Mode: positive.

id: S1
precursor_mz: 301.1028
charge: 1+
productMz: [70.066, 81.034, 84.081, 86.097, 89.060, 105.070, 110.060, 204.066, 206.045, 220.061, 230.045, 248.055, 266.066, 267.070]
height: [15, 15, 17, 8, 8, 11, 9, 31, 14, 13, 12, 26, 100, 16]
ann: ["C4H8N+", "C5H5O+", "C5H10N+", "C5H12N+", "C4H9O2+", "C8H9+ (C4H8N2O7 lost)", "C6H8NO+ (C6H9NO6 lost)", "C11H10NO3+ (CH7NO4 lost)", "C10H8NO4+ (C2H9NO3 lost)", "C11H10NO4+ (CH7NO3 lost)", "C12H8NO4+ (H9NO3 lost)", "C12H10NO5+ (2 H2O + NH3 lost)", "C12H12NO6+ (H2O + NH3 lost)", null]
Assignment: Ion C12H17N2O7+, likely [M+NH4]+ of C12H13NO7; structure open. Confidence 0.95. Elutes at 1.1 min.
Possible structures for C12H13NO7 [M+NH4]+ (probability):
- O=C(O)CCC(Nc1c(O)cccc1C(=O)O)C(=O)O 35%
- O=C(O)CCC(Nc1cc(C(=O)O)ccc1O)C(=O)O 28%
- something else 37%

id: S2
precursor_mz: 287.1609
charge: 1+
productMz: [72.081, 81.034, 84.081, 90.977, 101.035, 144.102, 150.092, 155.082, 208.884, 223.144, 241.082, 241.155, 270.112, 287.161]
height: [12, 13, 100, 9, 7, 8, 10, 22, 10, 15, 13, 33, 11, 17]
ann: ["C4H10N+", "C5H5O+", "C5H10N+", null, "C3H5N2O2+ (C10H18O3 lost)", "C7H14NO2+ (C6H9NO3 lost)", "C9H12NO+ (C4H11NO4 lost)", "C7H11N2O2+ (C6H12O3 lost)", null, "C12H19N2O2+ (CH2O2 + H2O lost)", null, "C12H21N2O3+ (CH2O2 lost)", null, "precursor"]
Assignment: Composition C13H23N2O5+; not identified further. Confidence 0.99. Elutes at 1.2 min.

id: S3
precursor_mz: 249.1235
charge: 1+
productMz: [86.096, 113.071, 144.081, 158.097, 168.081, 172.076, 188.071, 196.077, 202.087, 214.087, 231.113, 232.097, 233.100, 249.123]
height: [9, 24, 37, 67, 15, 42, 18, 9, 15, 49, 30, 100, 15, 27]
ann: ["C5H12N+ (C8H5NO3 lost)", "C5H9N2O+ (C8H8O2 lost)", "C10H10N+ (C3H7NO3 lost)", "C11H12N+ (C2H5NO3 lost)", "C12H10N+ (CH7NO3 lost)", "C11H10NO+ (C2H7NO2 lost)", "C11H10NO2+ (C2H7NO lost)", "C13H10NO+ (2 H2O + NH3 lost)", "C12H12NO2+ (CH5NO lost)", "C13H12NO2+ (H2O + NH3 lost)", "C13H15N2O2+ (H2O lost)", "C13H14NO3+ (NH3 lost)", null, "precursor"]
Assignment: Ion C13H17N2O3+, likely [M+H]+ of C13H16N2O3; structure open. Confidence 0.78. Elutes at 1.3 min.
Possible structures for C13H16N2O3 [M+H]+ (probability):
- 2-amino-3-[2-(2-hydroxyethyl)-1H-indol-3-yl]propanoic acid, NC(Cc1c(CCO)[nH]c2ccccc12)C(=O)O 19%
- NC(CC12OCCC1Nc1ccccc12)C(=O)O 3%
- NC(CC12CCOC1Nc1ccccc12)C(=O)O 3%
- something else 75%

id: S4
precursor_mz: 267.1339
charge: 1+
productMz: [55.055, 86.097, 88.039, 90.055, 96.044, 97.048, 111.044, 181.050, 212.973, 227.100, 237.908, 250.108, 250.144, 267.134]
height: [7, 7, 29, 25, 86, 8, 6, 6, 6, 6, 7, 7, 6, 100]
ann: ["C4H7+", "C5H12N+ (C8H7NO4 lost)", "C3H6NO2+ (C10H13NO2 lost)", "C3H8NO2+ (C10H11NO2 lost)", "C5H6NO+ (C8H13NO3 lost)", null, "C6H7O2+ (C7H12N2O2 lost)", "C9H9O4+ (C4H10N2 lost)", null, null, null, "C13H16NO4+ (NH3 lost)", null, "precursor"]
Assignment: Composition C13H19N2O4+; not identified further. Confidence 0.94. Elutes at 1.3 min.

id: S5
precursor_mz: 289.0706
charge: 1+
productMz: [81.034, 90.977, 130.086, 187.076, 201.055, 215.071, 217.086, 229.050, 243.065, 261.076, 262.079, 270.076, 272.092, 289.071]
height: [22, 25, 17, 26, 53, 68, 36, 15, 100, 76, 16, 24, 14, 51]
ann: ["C5H5O+", null, null, "C12H11O2+ (C3H2O4 lost)", "C12H9O3+ (C3H4O3 lost)", "C13H11O3+ (C2H2O3 lost)", "C13H13O3+ (C2O3 lost)", "C13H9O4+ (C2H4O2 lost)", "C14H11O4+ (CH2O2 lost)", "C14H13O5+ (CO lost)", null, null, null, "precursor"]
Assignment: C15H13O6+ fits the precursor and fragments; [M+H]+ of C15H12O6. Structure not assigned. Elutes at 1.3 min.

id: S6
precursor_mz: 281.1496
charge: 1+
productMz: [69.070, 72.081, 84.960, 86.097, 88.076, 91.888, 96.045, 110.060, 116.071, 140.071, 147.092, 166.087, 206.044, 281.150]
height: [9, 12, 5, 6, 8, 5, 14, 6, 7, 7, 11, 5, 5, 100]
ann: ["C5H9+", "C4H10N+", null, "C5H12N+ (C9H9NO4 lost)", "C4H10NO+ (C10H11NO3 lost)", null, "C5H6NO+ (C9H15NO3 lost)", "C6H8NO+ (C8H13NO3 lost)", "C5H10NO2+ (C9H11NO2 lost)", "C7H10NO2+ (C7H11NO2 lost)", "C9H11N2+ (C5H10O4 lost)", "C9H12NO2+ (C5H9NO2 lost)", null, "precursor"]
Assignment: Ion C14H21N2O4+, likely [M+H]+ of C14H20N2O4; structure open. Confidence 0.84. Elutes at 1.4 min.

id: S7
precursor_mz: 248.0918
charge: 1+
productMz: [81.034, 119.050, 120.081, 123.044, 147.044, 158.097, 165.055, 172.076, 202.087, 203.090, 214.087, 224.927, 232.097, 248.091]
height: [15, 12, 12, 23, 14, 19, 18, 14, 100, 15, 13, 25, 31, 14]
ann: ["C5H5O+ (C8H9NO3 lost)", "C8H7O+ (C5H7NO3 lost)", "C8H10N+ (C5H4O4 lost)", "C7H7O2+ (C6H7NO2 lost)", "C9H7O2+ (C4H7NO2 lost)", "C11H12N+ (C2H2O4 lost)", "C9H9O3+ (C4H5NO lost)", "C11H10NO+ (C2H4O3 lost)", "C12H12NO2+ (CH2O2 lost)", null, null, null, null, "precursor"]
Assignment: Ion C13H14NO4+, likely [M+H]+ of C13H13NO4; structure open. Confidence 0.90. Elutes at 1.4 min.
Possible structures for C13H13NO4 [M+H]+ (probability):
- 2-(but-2-ynoylamino)-3-(4-hydroxyphenyl)propanoic acid, CC#CC(=O)NC(Cc1ccc(O)cc1)C(=O)O 38%
- something else 62%

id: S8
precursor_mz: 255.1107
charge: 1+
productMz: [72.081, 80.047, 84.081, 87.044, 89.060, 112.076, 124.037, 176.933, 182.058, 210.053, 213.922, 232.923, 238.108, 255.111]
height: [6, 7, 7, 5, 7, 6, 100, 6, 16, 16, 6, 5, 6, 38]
ann: ["C4H10N+ (C9H6NNaO2 lost)", "C3H7NNa+ (C10H9NO2 lost)", "C5H10N+ (C8H6NNaO2 lost)", "C4H7O2+ (C9H9N2Na lost)", null, "C6H10NO+ (C7H6NNaO lost)", "C4H7NNaO2+ (C9H9N lost)", null, "C10H9NNaO+ (C3H7NO lost)", "C11H9NNaO2+ (C2H7N lost)", null, null, null, "precursor"]
Assignment: Ion C13H16N2NaO2+, likely [M+Na]+ of C13H16N2O2; structure open. Confidence 0.96. Elutes at 1.5 min.
Possible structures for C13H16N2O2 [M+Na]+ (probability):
- 2-(dimethylamino)-3-(1H-indol-3-yl)propanoic acid, CN(C)C(Cc1c[nH]c2ccccc12)C(=O)O 44%
- 2-(ethylamino)-3-(1H-indol-3-yl)propanoic acid, CCNC(Cc1c[nH]c2ccccc12)C(=O)O 7%
- something else 49%

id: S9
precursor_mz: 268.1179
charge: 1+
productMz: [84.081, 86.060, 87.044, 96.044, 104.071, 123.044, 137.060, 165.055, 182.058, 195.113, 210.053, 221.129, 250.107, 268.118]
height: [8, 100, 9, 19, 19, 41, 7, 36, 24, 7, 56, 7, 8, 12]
ann: ["C5H10N+ (C8H8O5 lost)", "C4H8NO+ (C9H10O4 lost)", "C4H7O2+ (C9H11NO3 lost)", "C5H6NO+ (C8H12O4 lost)", "C4H10NO2+ (C9H8O3 lost)", "C7H7O2+ (C6H11NO3 lost)", "C8H9O2+ (C5H9NO3 lost)", "C9H9O3+ (C4H9NO2 lost)", "C9H10O4+•", null, "C10H10O5+•", null, "C13H16NO4+ (H2O lost)", "precursor"]
Assignment: Ion C13H18NO5+, likely [M+H]+ of C13H17NO5; structure open. Likely class: Carboxylic acids and derivatives. Confidence 0.92. Elutes at 1.5 min.
Possible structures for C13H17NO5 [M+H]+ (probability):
- O=C(O)CCCNC(=O)CCc1ccc(O)c(O)c1 (in silico) 22%
- something else 78%

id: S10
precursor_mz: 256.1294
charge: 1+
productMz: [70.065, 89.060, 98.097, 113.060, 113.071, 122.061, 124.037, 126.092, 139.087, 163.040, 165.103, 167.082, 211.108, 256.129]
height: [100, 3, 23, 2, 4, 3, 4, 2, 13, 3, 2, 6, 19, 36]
ann: ["C4H8N+ (C7H10N2O4 lost)", null, "C6H12N+ (C5H6N2O4 lost)", null, null, null, null, null, "C7H11N2O+ (C4H7NO3 lost)", null, null, "C8H11N2O2+ (C3H7NO2 lost)", "C10H15N2O3+ (CH3NO lost)", "precursor"]
Assignment: Composition C11H18N3O4+; not identified further. Confidence 0.90. Elutes at 1.7 min.

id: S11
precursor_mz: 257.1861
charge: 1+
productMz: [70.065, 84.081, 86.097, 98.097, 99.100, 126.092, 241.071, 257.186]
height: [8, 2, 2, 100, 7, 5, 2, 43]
ann: ["C4H8N+ (C9H17NO3 lost)", null, null, "C6H12N+ (C7H13NO3 lost)", null, "C7H12NO+ (C6H13NO2 lost)", null, "precursor"]
Assignment: Ion C13H25N2O3+, likely [M+H]+ of C13H24N2O3; structure open. Confidence 0.97. Elutes at 1.8 min.

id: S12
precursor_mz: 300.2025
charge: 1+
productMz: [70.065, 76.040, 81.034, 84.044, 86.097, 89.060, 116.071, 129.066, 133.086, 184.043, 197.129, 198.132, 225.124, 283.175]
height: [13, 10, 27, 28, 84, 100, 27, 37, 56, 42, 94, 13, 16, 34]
ann: [null, null, "C5H5O+", null, null, "C4H9O2+", null, null, "C6H13O3+ (C6H17NO4 lost)", null, null, null, null, "C12H27O7+ (NH3 lost)"]
Assignment: Composition C12H30NO7+; not identified further. Confidence 1.00. Elutes at 1.9 min.

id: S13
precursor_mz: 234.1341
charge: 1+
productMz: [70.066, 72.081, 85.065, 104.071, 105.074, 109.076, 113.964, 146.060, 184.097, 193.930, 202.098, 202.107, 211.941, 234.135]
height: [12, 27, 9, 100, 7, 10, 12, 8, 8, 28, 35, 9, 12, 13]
ann: ["C4H8N+ (C6H12O5 lost)", "C4H10N+ (C6H10O5 lost)", "C5H9O+ (C5H11NO4 lost)", "C4H10NO2+ (C6H10O3 lost)", null, null, null, "C9H8NO+ (CH12O4 lost)", "C9H14NO3+ (CH6O2 lost)", null, null, "C9H16NO4+ (CH4O lost)", null, "precursor"]
Assignment: Ion C10H20NO5+, likely [M+H]+ of C10H19NO5; structure open. Confidence 0.98. Elutes at 1.9 min.
Possible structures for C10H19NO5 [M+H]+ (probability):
- Hopantenic acid, CC(C)(CO)C(O)C(=O)NCCCC(=O)O 17%
- Methyl pantothenate, COC(=O)CCNC(=O)C(O)C(C)(C)CO 8%
- CC(CNC(=O)C(O)C(C)(C)CO)C(=O)O 4%
- something else 71%

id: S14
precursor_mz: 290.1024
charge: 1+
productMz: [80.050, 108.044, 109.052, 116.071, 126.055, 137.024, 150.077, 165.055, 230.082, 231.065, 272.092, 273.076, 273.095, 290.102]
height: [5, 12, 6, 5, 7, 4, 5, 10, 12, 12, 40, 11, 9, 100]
ann: ["C5H6N+", "C6H6NO+ (C9H10O4 lost)", "C6H7NO+•", "C5H10NO2+ (C10H6O3 lost)", "C6H8NO2+ (C9H8O3 lost)", "C7H5O3+ (C8H11NO2 lost)", null, "C9H9O3+ (C6H7NO2 lost)", "C13H12NO3+ (C2H4O2 lost)", "C13H11O4+ (C2H5NO lost)", "C15H14NO4+ (H2O lost)", "C15H13O5+ (NH3 lost)", null, "precursor"]
Assignment: Composition C15H16NO5+; not identified further. Confidence 0.97. Elutes at 2.0 min.

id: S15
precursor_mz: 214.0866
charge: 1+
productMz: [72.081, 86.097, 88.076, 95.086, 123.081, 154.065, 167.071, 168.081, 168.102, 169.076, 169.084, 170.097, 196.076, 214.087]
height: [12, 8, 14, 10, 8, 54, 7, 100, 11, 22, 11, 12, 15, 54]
ann: [null, null, null, null, null, "C11H8N+ (C2H4O2 lost)", null, "C12H10N+ (CH2O2 lost)", null, null, null, "C12H12N+ (CO2 lost)", "C13H10NO+ (H2O lost)", "precursor"]
Assignment: Tentative composition C13H12NO2+. Confidence 0.55. Elutes at 2.1 min.

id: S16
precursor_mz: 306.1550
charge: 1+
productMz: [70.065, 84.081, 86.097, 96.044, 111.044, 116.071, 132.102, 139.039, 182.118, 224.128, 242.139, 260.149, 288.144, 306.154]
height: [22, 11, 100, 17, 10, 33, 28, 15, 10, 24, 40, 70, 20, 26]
ann: ["C4H8N+", "C5H10N+", "C5H12N+", "C5H6NO+", "C6H7O2+ (C7H17NO5 lost)", "C5H10NO2+ (C8H14O5 lost)", "C6H14NO2+ (C7H10O5 lost)", "C7H7O3+ (C6H17NO4 lost)", "C10H16NO2+ (C3H8O5 lost)", "C12H18NO3+ (CH6O4 lost)", "C12H20NO4+ (CH2O2 + H2O lost)", "C12H22NO5+ (CH2O2 lost)", "C13H22NO6+ (H2O lost)", "precursor"]
Assignment: Ion C13H24NO7+, likely [M+H]+ of C13H23NO7; structure open. Confidence 0.79. Elutes at 2.1 min.
Possible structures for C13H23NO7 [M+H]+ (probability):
- CCC(C)C(NC(=O)C1(O)CC(O)C(O)C(O)C1)C(=O)O 21%
- CC(C)CC(NC(=O)C1(O)CC(O)C(O)C(O)C1)C(=O)O (in silico) 5%
- something else 74%

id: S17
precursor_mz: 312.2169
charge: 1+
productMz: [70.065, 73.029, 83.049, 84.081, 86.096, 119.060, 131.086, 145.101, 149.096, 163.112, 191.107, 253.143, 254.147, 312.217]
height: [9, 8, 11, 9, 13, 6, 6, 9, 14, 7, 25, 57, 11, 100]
ann: ["C4H8N+", "C3H5O2+", "C5H7O+", "C5H10N+", "C5H12N+", null, "C10H11+ (C7H19NO4 lost)", "C11H13+ (C6H17NO4 lost)", "C10H13O+ (C7H17NO3 lost)", "C11H15O+ (C6H15NO3 lost)", null, "C14H21O4+ (C3H9N lost)", null, "precursor"]
Assignment: Ion C17H30NO4+, likely [M]+ of C17H30NO4; structure open. Confidence 0.92. Elutes at 2.2 min.
Possible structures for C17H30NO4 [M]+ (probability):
- C[N+](C)(C)CCOC(=O)CC1CCC(=O)C1CC=CCCO (in silico) 11%
- something else 89%

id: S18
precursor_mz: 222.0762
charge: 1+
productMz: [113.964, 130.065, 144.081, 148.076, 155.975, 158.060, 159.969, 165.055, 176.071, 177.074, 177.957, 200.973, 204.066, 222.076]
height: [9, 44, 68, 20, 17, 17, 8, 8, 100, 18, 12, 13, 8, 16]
ann: [null, "C9H8N+ (C2H4O4 lost)", "C10H10N+ (CH2O4 lost)", "C9H10NO+ (C2H2O3 lost)", null, "C10H8NO+ (CH2O2 + H2O lost)", null, "C9H9O3+ (C2H3NO lost)", "C10H10NO2+ (CH2O2 lost)", null, null, null, "C11H10NO3+ (H2O lost)", "precursor"]
Assignment: Ion C11H12NO4+, likely [M+H]+ of C11H11NO4; structure open. Confidence 0.91. Elutes at 2.2 min.

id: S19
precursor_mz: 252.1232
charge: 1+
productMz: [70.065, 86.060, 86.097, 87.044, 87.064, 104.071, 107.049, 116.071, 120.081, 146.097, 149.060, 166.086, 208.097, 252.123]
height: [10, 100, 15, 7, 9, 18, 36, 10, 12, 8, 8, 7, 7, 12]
ann: ["C4H8N+ (C9H10O4 lost)", "C4H8NO+ (C9H10O3 lost)", "C5H12N+ (C8H6O4 lost)", "C4H7O2+ (C9H11NO2 lost)", null, "C4H10NO2+ (C9H8O2 lost)", "C7H7O+ (C6H11NO3 lost)", "C5H10NO2+ (C8H8O2 lost)", "C8H10N+ (C5H8O4 lost)", "C10H12N+ (C3H6O4 lost)", "C9H9O2+ (C4H9NO2 lost)", "C9H12NO2+ (C4H6O2 lost)", "C11H14NO3+ (C2H4O lost)", "precursor"]
Assignment: Composition C13H18NO4+; not identified further. Confidence 1.00. Elutes at 2.2 min.

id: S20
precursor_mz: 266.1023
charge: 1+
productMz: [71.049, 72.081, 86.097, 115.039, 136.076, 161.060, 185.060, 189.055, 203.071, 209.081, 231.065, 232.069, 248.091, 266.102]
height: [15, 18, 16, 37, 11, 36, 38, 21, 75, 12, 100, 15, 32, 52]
ann: ["C4H7O+ (C9H9NO4 lost)", "C4H10N+ (C9H6O5 lost)", "C5H12N+ (C8H4O5 lost)", "C5H7O3+ (C8H9NO2 lost)", "C8H10NO+ (C5H6O4 lost)", "C10H9O2+ (C3H7NO3 lost)", "C12H9O2+ (CH7NO3 lost)", "C11H9O3+ (C2H7NO2 lost)", "C12H11O3+ (CH5NO2 lost)", "C11H13O4+ (C2H3NO lost)", "C13H11O4+ (H2O + NH3 lost)", null, "C13H14NO4+ (H2O lost)", "precursor"]
Assignment: Composition C13H16NO5+; not identified further. Confidence 1.00. Elutes at 2.2 min.
